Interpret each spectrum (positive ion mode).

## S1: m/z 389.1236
1. 121.065 110 = C8H9O+
2. 125.060 116 = C7H9O2+
3. 130.065 90
4. 137.060 314 = C8H9O2+
5. 149.060 565 = C9H9O2+
6. 153.055 186 = C8H9O3+
7. 161.060 999 = C10H9O2+
8. 162.063 88
9. 175.076 124 = C11H11O2+
10. 195.065 213 = C10H11O4+
11. 203.070 588 = C12H11O3+
12. 204.074 85
13. 221.060 164 = C15H9O2+
14. 225.091 167 = C15H13O2+
15. 247.061 268 = C13H11O5+
16. 253.086 401 = C16H13O3+
17. 267.102 169 = C17H15O3+
18. 277.086 94 = C18H13O3+
19. 283.097 131 = C17H15O4+
20. 285.112 998 = C17H17O4+
21. 286.116 173
22. 295.097 81 = C18H15O4+
23. 309.112 141 = C19H17O4+
24. 311.092 243 = C18H15O5+
25. 325.107 148 = C19H17O5+
26. 327.123 530 = C19H19O5+
27. 328.126 120
28. 371.113 329 = C20H19O7+
Interpretation: Composition C20H21O8+; not identified further. Eluted at 195 s.

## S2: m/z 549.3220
1. 70.066 911 = C4H8N+
2. 81.070 213 = C6H9+
3. 84.081 194 = C5H10N+
4. 85.029 357 = C4H5O2+
5. 86.097 999 = C5H12N+
6. 93.070 224 = C7H9+
7. 107.086 362 = C8H11+
8. 109.065 199 = C7H9O+
9. 109.101 256 = C8H13+
10. 116.071 666 = C5H10NO2+
11. 120.081 534 = C8H10N+
12. 121.101 211
13. 122.027 326 = C3H8NO2S+
14. 126.022 960 = C2H8NO3S+
15. 130.050 174 = C5H8NO3+
16. 145.101 190 = C11H13+
17. 147.117 217 = C11H15+
18. 159.117 262 = C12H15+
19. 196.028 424 = C5H10NO5S+
20. 236.150 435 = C10H22NO5+
21. 253.195 861 = C19H25+
22. 255.211 913 = C19H27+
23. 263.139 226 = C14H19N2O3+
24. 271.206 284 = C19H27O+
25. 283.242 251 = C21H31+
26. 295.181 271 = C19H23N2O+
27. 335.239 222
28. 478.262 179 = C26H40NO5S+
Interpretation: Likely formula C26H45NO8S ([M+NH4]+, ion C26H49N2O8S+). Likely class: Steroids and steroid derivatives. Eluted at 196 s.

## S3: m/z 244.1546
1. 67.055 285 = C5H7+
2. 69.070 38
3. 76.040 403 = C2H6NO2+
4. 81.070 160 = C6H9+
5. 83.086 39
6. 91.054 52 = C7H7+
7. 93.070 61 = C7H9+
8. 95.086 39
9. 105.070 42 = C8H9+
10. 107.086 89 = C8H11+
11. 109.065 40 = C7H9O+
12. 109.101 999 = C8H13+
13. 110.105 59
14. 121.101 43
15. 123.117 146 = C9H15+
16. 127.112 464 = C8H15O+
17. 128.115 48
18. 133.101 226 = C10H13+
19. 151.112 164 = C10H15O+
20. 169.123 68 = C10H17O2+
21. 180.139 89 = C11H18NO+
22. 187.133 42 = C10H19O3+
23. 191.107 39
24. 198.055 48
25. 217.032 163
26. 226.050 37
27. 226.144 149 = C12H20NO3+
28. 244.155 238 = C12H22NO4+ (precursor)
Interpretation: Composition C12H22NO4+; not identified further. Likely class: Carboxylic acids and derivatives. Eluted at 196 s.

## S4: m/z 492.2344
1. 70.065 122 = C4H8N+
2. 86.097 22
3. 116.071 602 = C5H10NO2+
4. 117.074 30
5. 120.081 999 = C8H10N+
6. 121.084 79
7. 184.097 33
Interpretation: Composition C24H34N3O8+; not identified further. Likely class: Carboxylic acids and derivatives. Eluted at 197 s.

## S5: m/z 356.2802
1. 62.061 999 = C2H8NO+
2. 67.055 121 = C5H7+
3. 69.070 105 = C5H9+
4. 81.070 247 = C6H9+
5. 85.029 287 = C4H5O2+
6. 93.070 153 = C7H9+
7. 95.049 150 = C6H7O+
8. 95.086 241 = C7H11+
9. 105.070 76 = C8H9+
10. 107.086 137 = C8H11+
11. 109.065 112 = C7H9O+
12. 109.101 176 = C8H13+
13. 119.086 92 = C9H11+
14. 121.101 149
15. 123.117 126 = C9H15+
16. 133.101 85 = C10H13+
17. 135.117 112 = C10H15+
18. 147.117 83 = C11H15+
19. 161.133 77 = C12H17+
20. 174.092 189 = C11H12NO+
21. 175.095 149
22. 198.149 386 = C11H20NO2+
23. 199.133 77 = C11H19O3+
24. 216.160 276 = C11H22NO3+
25. 238.180 182 = C14H24NO2+
26. 320.259 494 = C20H34NO2+
27. 321.263 90
28. 338.269 137 = C20H36NO3+
Interpretation: Composition C20H38NO4+; not identified further. Likely class: Organonitrogen compounds. Eluted at 198 s.

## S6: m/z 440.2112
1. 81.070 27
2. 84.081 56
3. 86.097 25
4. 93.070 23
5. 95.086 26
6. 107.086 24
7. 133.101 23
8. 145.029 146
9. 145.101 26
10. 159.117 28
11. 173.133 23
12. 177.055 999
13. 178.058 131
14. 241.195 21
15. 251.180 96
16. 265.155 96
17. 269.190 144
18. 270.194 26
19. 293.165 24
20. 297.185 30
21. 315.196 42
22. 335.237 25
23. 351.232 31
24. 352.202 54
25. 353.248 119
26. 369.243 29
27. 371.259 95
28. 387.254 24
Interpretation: Unassigned. Eluted at 198 s.

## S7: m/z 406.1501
1. 81.070 104 = C6H9+
2. 86.097 271
3. 93.070 96 = C7H9+
4. 95.086 89 = C7H11+
5. 109.101 82 = C8H13+
6. 120.081 76
7. 121.065 80 = C8H9O+
8. 121.101 93
9. 133.101 76 = C10H13+
10. 137.060 82 = C8H9O2+
11. 149.060 641 = C9H9O2+
12. 150.068 90
13. 153.055 116 = C8H9O3+
14. 161.060 499 = C10H9O2+
15. 162.063 77
16. 180.102 117 = C10H14NO2+
17. 195.065 673 = C10H11O4+
18. 199.181 110
19. 203.070 635 = C12H11O3+
20. 204.074 111
21. 221.081 124 = C12H13O4+
22. 246.113 258 = C14H16NO3+
23. 247.061 73 = C13H11O5+
24. 285.112 176 = C17H17O4+
25. 311.092 246 = C18H15O5+
26. 327.123 133 = C19H19O5+
27. 371.113 999 = C20H19O7+
28. 372.116 229
Interpretation: Composition C20H24NO8+; not identified further. Eluted at 199 s.

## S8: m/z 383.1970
1. 70.065 44 = C4H8N+
2. 72.081 228 = C4H10N+
3. 81.070 47 = C6H9+
4. 84.081 39
5. 85.029 68 = C4H5O2+
6. 86.097 50 = C5H12N+
7. 95.086 42 = C7H11+
8. 103.054 65 = C8H7+
9. 115.087 42 = C5H11N2O+
10. 119.086 38
11. 121.101 37
12. 123.044 39
13. 128.107 52 = C7H14NO+
14. 130.050 86 = C5H8NO3+
15. 131.049 999 = C9H7O+
16. 132.053 97
17. 137.060 120 = C8H9O2+
18. 146.060 42 = C9H8NO+
19. 159.092 91 = C10H11N2+
20. 188.071 192 = C11H10NO2+
21. 202.123 180 = C13H16NO+
22. 205.097 67 = C11H13N2O2+
23. 219.149 168 = C13H19N2O+
24. 235.144 47 = C13H19N2O2+
25. 236.128 109 = C13H18NO3+
26. 253.155 111 = C13H21N2O3+
27. 279.134 53 = C14H19N2O4+
28. 383.198 107 = C22H27N2O4+ (precursor)
Interpretation: Likely formula C22H26N2O4 ([M+H]+, ion C22H27N2O4+). Likely class: Cinnamic acids and derivatives. Eluted at 201 s.
Candidates for C22H26N2O4 [M+H]+, with the chance of each: O=C(C=Cc1ccccc1)NCCCCNC(=O)CCc1ccc(O)c(O)c1 (in silico): 0.19 | other: 0.81

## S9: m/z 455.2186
1. 70.066 80 = C4H8N+
2. 81.070 127 = C6H9+
3. 84.081 82 = C5H10N+
4. 86.097 175 = C5H12N+
5. 93.070 92 = C7H9+
6. 95.086 118 = C7H11+
7. 105.070 64 = C8H9+
8. 107.086 77 = C8H11+
9. 109.101 79 = C8H13+
10. 116.071 96 = C5H10NO2+
11. 119.086 54 = C9H11+
12. 121.101 80
13. 124.039 142 = C6H6NO2+
14. 125.096 55 = C8H13O+
15. 128.107 74 = C7H14NO+
16. 130.050 120 = C5H8NO3+
17. 130.065 70 = C9H8N+
18. 133.101 68 = C10H13+
19. 145.029 206 = C9H5O2+
20. 145.101 71 = C11H13+
21. 159.117 58 = C12H15+
22. 177.055 999 = C10H9O3+
23. 178.058 124
24. 191.071 89 = C11H11O3+
25. 228.048 63
26. 229.155 72 = C11H21N2O3+
27. 279.171 282 = C15H23N2O3+
28. 280.174 53
Interpretation: Likely formula C25H30N2O6 ([M+H]+, ion C25H31N2O6+). Likely class: Cinnamic acids and derivatives. Eluted at 203 s.

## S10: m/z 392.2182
1. 67.055 310 = C5H7+
2. 70.066 153 = C4H8N+
3. 71.086 163 = C5H11+
4. 72.081 148 = C4H10N+
5. 79.055 138 = C6H7+
6. 81.070 313 = C6H9+
7. 83.086 148 = C6H11+
8. 84.081 262 = C5H10N+
9. 86.097 121 = C5H12N+
10. 93.070 190 = C7H9+
11. 95.049 292 = C6H7O+
12. 95.086 280 = C7H11+
13. 107.086 199 = C8H11+
14. 109.101 642 = C8H13+
15. 119.086 155 = C9H11+
16. 121.101 169
17. 123.117 131 = C9H15+
18. 125.096 158 = C8H13O+
19. 135.117 163 = C10H15+
20. 139.112 999 = C9H15O+
21. 149.024 446 = C8H5O3+
22. 155.107 636 = C9H15O2+
23. 173.117 661 = C9H17O3+
24. 193.122 129 = C12H17O2+
25. 211.133 282 = C12H19O3+
26. 277.217 248 = C18H29O2+
27. 293.211 285 = C18H29O3+
28. 304.202 136 = C17H26N3O2+
Interpretation: C20H30N3O5+ fits the precursor and fragments; [M+H]+ of C20H29N3O5. Structure not assigned. Eluted at 203 s.

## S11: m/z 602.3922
1. 70.066 848 = C4H8N+
2. 71.069 33
3. 86.097 501 = C5H12N+
4. 87.100 23
5. 98.060 22
6. 115.087 24
7. 116.071 84 = C5H10NO2+
8. 120.081 95 = C8H10N+
9. 137.060 46 = C8H9O2+
10. 166.087 21
11. 183.149 30
12. 199.181 270 = C11H23N2O+
13. 200.184 28
14. 227.176 261 = C12H23N2O2+
15. 228.179 25
16. 251.139 21
17. 263.139 999 = C14H19N2O3+
18. 264.143 137
19. 295.165 22
20. 313.176 44 = C15H25N2O5+
21. 323.160 24
22. 376.224 42 = C20H30N3O4+
Interpretation: Likely formula C32H51N5O6 ([M+H]+, ion C32H52N5O6+). Likely class: Polypeptides. Eluted at 203 s.

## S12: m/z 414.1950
1. 67.055 53 = C5H7+
2. 69.070 47 = C5H9+
3. 70.066 78 = C4H8N+
4. 72.081 100 = C4H10N+
5. 81.070 97 = C6H9+
6. 93.070 53 = C7H9+
7. 95.086 110 = C7H11+
8. 107.086 52 = C8H11+
9. 109.101 54 = C8H13+
10. 121.101 55
11. 123.117 64 = C9H15+
12. 126.022 409 = C2H8NO3S+
13. 133.101 42 = C10H13+
14. 151.076 999 = C9H11O2+
15. 151.112 58 = C10H15O+
16. 152.079 102
17. 161.133 47 = C12H17+
18. 177.091 53 = C11H13O2+
19. 191.107 203 = C12H15O2+
20. 233.154 226 = C15H21O2+
21. 235.131 80
22. 264.127 85 = C11H22NO4S+
23. 271.170 94 = C18H23O2+
24. 276.127 60 = C12H22NO4S+
25. 280.236 50
26. 289.180 79 = C18H25O3+
27. 317.209 45
28. 379.297 51
Interpretation: Likely formula C20H31NO6S ([M+H]+, ion C20H32NO6S+). Likely class: Benzopyrans. Eluted at 204 s.
Candidates for C20H31NO6S [M+H]+, with the chance of each: Cc1c(O)cc2c(c1C)OC(C)(CCCC(C)C(=O)NCCS(=O)(=O)O)CC2 (in silico): 0.21 | other: 0.79

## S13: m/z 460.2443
1. 70.066 52 = C4H8N+
2. 81.070 30
3. 84.045 163 = C4H6NO+
4. 86.097 82 = C5H12N+
5. 93.070 23
6. 95.086 23
7. 102.055 83 = C4H8NO2+
8. 107.086 21
9. 116.071 391 = C5H10NO2+
10. 120.081 999 = C8H10N+
11. 121.084 76
12. 130.050 371 = C5H8NO3+
13. 148.061 155 = C5H10NO4+
14. 170.118 144 = C9H16NO2+
15. 172.133 23
16. 183.077 20
17. 198.113 57 = C10H16NO3+
18. 263.139 132 = C14H19N2O3+
19. 277.217 48 = C18H29O2+
Interpretation: Likely formula C24H33N3O6 ([M+H]+, ion C24H34N3O6+). Eluted at 204 s.

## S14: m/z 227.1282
1. 55.055 75 = C4H7+
2. 67.055 160 = C5H7+
3. 69.070 74 = C5H9+
4. 76.040 77
5. 79.055 151 = C6H7+
6. 81.070 213 = C6H9+
7. 83.086 102 = C6H11+
8. 93.070 276 = C7H9+
9. 95.049 61 = C6H7O+
10. 95.086 317 = C7H11+
11. 105.070 69 = C8H9+
12. 107.049 83 = C7H7O+
13. 107.086 254 = C8H11+
14. 109.101 188 = C8H13+
15. 119.086 132 = C9H11+
16. 121.101 167
17. 123.117 58 = C9H15+
18. 133.101 161 = C10H13+
19. 135.117 742 = C10H15+
20. 136.120 67
21. 145.101 313 = C11H13+
22. 151.112 76
23. 163.112 976 = C11H15O+
24. 164.115 124
25. 180.138 57
26. 181.122 170 = C11H17O2+
27. 209.118 156 = C12H17O3+
28. 227.128 999 = C12H19O4+ (precursor)
Interpretation: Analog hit: Dodecanedioic acid | O=C(O)CCCCCCCCCCC(=O)O | [M+H]+ | delta -4.0313 | -H4. Formula C12H18O4, [M+H]+. The scaffold is a hypothesis. Eluted at 204 s.

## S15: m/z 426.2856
1. 67.055 453 = C5H7+
2. 71.086 386 = C5H11+
3. 81.070 732 = C6H9+
4. 84.081 330 = C5H10N+
5. 85.029 351 = C4H5O2+
6. 91.054 224 = C7H7+
7. 93.070 324 = C7H9+
8. 95.086 736 = C7H11+
9. 97.101 219 = C7H13+
10. 99.081 395 = C6H11O+
11. 105.070 230 = C8H9+
12. 107.086 313 = C8H11+
13. 109.101 344 = C8H13+
14. 119.086 200 = C9H11+
15. 121.101 249
16. 123.117 190 = C9H15+
17. 125.096 251 = C8H13O+
18. 133.101 510 = C10H13+
19. 135.117 229 = C10H15+
20. 151.112 383 = C10H15O+
21. 161.133 306 = C12H17+
22. 179.143 267 = C12H19O+
23. 189.112 254 = C9H17O4+
24. 193.122 274 = C12H17O2+
25. 277.217 999 = C18H29O2+
26. 279.232 864 = C18H31O2+
27. 295.227 352 = C18H31O3+
28. 426.285 430 = C23H40NO6+ (precursor)
Interpretation: Tentative composition C23H40NO6+. Eluted at 204 s.

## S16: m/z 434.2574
1. 67.055 567 = C5H7+
2. 69.070 388 = C5H9+
3. 79.055 396 = C6H7+
4. 81.070 973 = C6H9+
5. 83.086 331 = C6H11+
6. 88.039 307 = C3H6NO2+
7. 93.070 622 = C7H9+
8. 95.086 817 = C7H11+
9. 97.101 342 = C7H13+
10. 99.081 350 = C6H11O+
11. 107.086 464 = C8H11+
12. 109.101 712 = C8H13+
13. 119.086 349 = C9H11+
14. 121.101 628
15. 122.027 906 = C3H8NO2S+
16. 125.096 346 = C8H13O+
17. 133.101 354 = C10H13+
18. 135.117 327 = C10H15+
19. 147.044 299 = C9H7O2+
20. 147.117 359 = C11H15+
21. 161.133 314 = C12H17+
22. 177.055 332 = C10H9O3+
23. 204.106 414 = C9H18NO2S+
24. 205.086 369 = C12H13O3+
25. 276.127 562 = C12H22NO4S+
26. 277.217 999 = C18H29O2+
27. 295.227 543 = C18H31O3+
28. 398.236 661 = C21H36NO4S+
Interpretation: Likely formula C21H39NO6S ([M+H]+, ion C21H40NO6S+). Eluted at 205 s.

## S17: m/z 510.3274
1. 67.055 115 = C5H7+
2. 71.086 122 = C5H11+
3. 81.070 184 = C6H9+
4. 85.029 143 = C4H5O2+
5. 93.070 110 = C7H9+
6. 95.086 120 = C7H11+
7. 97.101 121 = C7H13+
8. 99.081 111 = C6H11O+
9. 107.086 113 = C8H11+
10. 109.101 150 = C8H13+
11. 118.086 88
12. 120.066 224
13. 121.101 106
14. 125.096 186 = C8H13O+
15. 127.039 100 = C6H7O3+
16. 130.065 999
17. 133.101 83 = C10H13+
18. 135.117 98 = C10H15+
19. 149.133 104 = C11H17+
20. 151.112 130 = C10H15O+
21. 155.107 166 = C9H15O2+
22. 161.133 123 = C12H17+
23. 173.117 128 = C9H17O3+
24. 184.074 113 = C9H12O4+•
25. 189.112 142 = C9H17O4+
26. 195.138 133 = C12H19O2+
27. 277.217 364 = C18H29O2+
28. 295.227 122
Interpretation: Composition C24H48NO10+; not identified further. Eluted at 206 s.

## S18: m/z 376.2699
1. 67.055 377 = C5H7+
2. 69.070 352 = C5H9+
3. 79.054 312 = C6H7+
4. 81.070 999 = C6H9+
5. 93.070 445 = C7H9+
6. 95.049 415 = C6H7O+
7. 95.086 566 = C7H11+
8. 97.065 375 = C6H9O+
9. 99.081 410 = C6H11O+
10. 105.070 279 = C8H9+
11. 107.086 468 = C8H11+
12. 109.065 363 = C7H9O+
13. 109.101 448 = C8H13+
14. 119.086 302 = C9H11+
15. 121.101 513
16. 123.081 273 = C8H11O+
17. 123.117 290 = C9H15+
18. 125.096 349 = C8H13O+
19. 131.086 259 = C10H11+
20. 135.117 348 = C10H15+
21. 137.096 372 = C9H13O+
22. 147.117 493 = C11H15+
23. 165.128 385 = C11H17O+
24. 193.122 390 = C12H17O2+
25. 273.185 290 = C18H25O2+
26. 291.196 605 = C18H27O3+
27. 305.211 265 = C19H29O3+
28. 323.222 872 = C19H31O4+
Interpretation: Likely formula C19H34O6 ([M+NH4]+, ion C19H38NO6+). Eluted at 207 s.

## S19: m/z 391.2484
1. 67.055 239 = C5H7+
2. 69.070 212 = C5H9+
3. 71.086 244 = C5H11+
4. 79.055 214 = C6H7+
5. 81.070 462 = C6H9+
6. 93.070 336 = C7H9+
7. 95.049 259 = C6H7O+
8. 95.086 370 = C7H11+
9. 97.065 203 = C6H9O+
10. 97.101 183 = C7H13+
11. 105.070 215 = C8H9+
12. 107.086 427 = C8H11+
13. 109.101 488 = C8H13+
14. 119.086 267 = C9H11+
15. 121.101 325
16. 125.096 248 = C8H13O+
17. 133.101 288 = C10H13+
18. 135.081 219 = C9H11O+
19. 135.117 283 = C10H15+
20. 139.112 225 = C9H15O+
21. 145.101 199 = C11H13+
22. 147.117 250 = C11H15+
23. 149.024 999 = C8H5O3+
24. 151.112 181 = C10H15O+
25. 275.201 363 = C18H27O2+
26. 277.217 463 = C18H29O2+
27. 297.185 205 = C20H25O2+
28. 373.237 373 = C23H33O4+
Interpretation: Composition C23H35O5+; not identified further. Eluted at 207 s.

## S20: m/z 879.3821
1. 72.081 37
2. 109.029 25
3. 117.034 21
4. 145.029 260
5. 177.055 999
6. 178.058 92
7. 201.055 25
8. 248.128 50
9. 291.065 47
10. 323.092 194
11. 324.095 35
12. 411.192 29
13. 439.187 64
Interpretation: No confident match or formula. Eluted at 208 s.

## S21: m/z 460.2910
1. 60.081 20
2. 67.055 35
3. 69.070 24
4. 81.070 58 = C6H9+
5. 84.045 428 = C4H6NO+
6. 85.029 122 = C4H5O2+
7. 86.097 29
8. 93.070 32
9. 95.086 41 = C7H11+
10. 102.055 171 = C4H8NO2+
11. 105.070 23
12. 107.086 27
13. 109.101 44 = C8H13+
14. 116.071 71 = C5H10NO2+
15. 119.086 20
16. 120.081 121 = C8H10N+
17. 121.101 25
18. 123.117 23
19. 130.050 999 = C5H8NO3+
20. 131.053 48
21. 133.101 30
22. 135.117 29
23. 148.061 961 = C5H10NO4+
24. 149.064 51
25. 155.107 23
26. 173.117 29
27. 277.217 58 = C18H29O2+
28. 295.227 30
Interpretation: Likely formula C23H41NO8 ([M+H]+, ion C23H42NO8+). Likely class: Carboxylic acids and derivatives. Eluted at 209 s.

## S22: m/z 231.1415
1. 55.055 94 = C4H7+
2. 57.034 79 = C3H5O+
3. 57.070 92 = C4H9+
4. 61.011 389 = C2H5S+
5. 67.055 146 = C5H7+
6. 69.070 641 = C5H9+
7. 71.050 90 = C4H7O+
8. 79.054 117 = C6H7+
9. 81.070 252 = C6H9+
10. 83.086 133 = C6H11+
11. 93.070 362 = C7H9+
12. 95.086 284 = C7H11+
13. 97.065 336 = C6H9O+
14. 107.086 337 = C8H11+
15. 109.101 177 = C8H13+
16. 111.081 111 = C7H11O+
17. 111.117 92 = C8H15+
18. 119.086 103 = C9H11+
19. 121.101 117
20. 135.117 999 = C10H15+
21. 136.120 127
22. 137.096 167 = C9H13O+
23. 148.120 300
24. 153.128 623 = C10H17O+
25. 166.131 106
26. 171.138 101 = C10H19O2+
27. 177.127 132 = C12H17O+
28. 195.138 250 = C12H19O2+
Interpretation: Composition C12H23O2S+; not identified further. Eluted at 209 s.

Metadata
Organism: Mus musculus
Mass spectrometer: Q Exactive
Preparation in this study: Feces extracted with cold 50% methanol (10 uL per mg), bead homogenized. UHPLC Kinetex C18, water/acetonitrile with 0.1% formic acid, 10 min gradient, Q Exactive, positive ESI, DDA.
Material: feces
Method: C18 positive mode DDA Q Exactive
Title: Maternal Infant Mouse Antibiotics
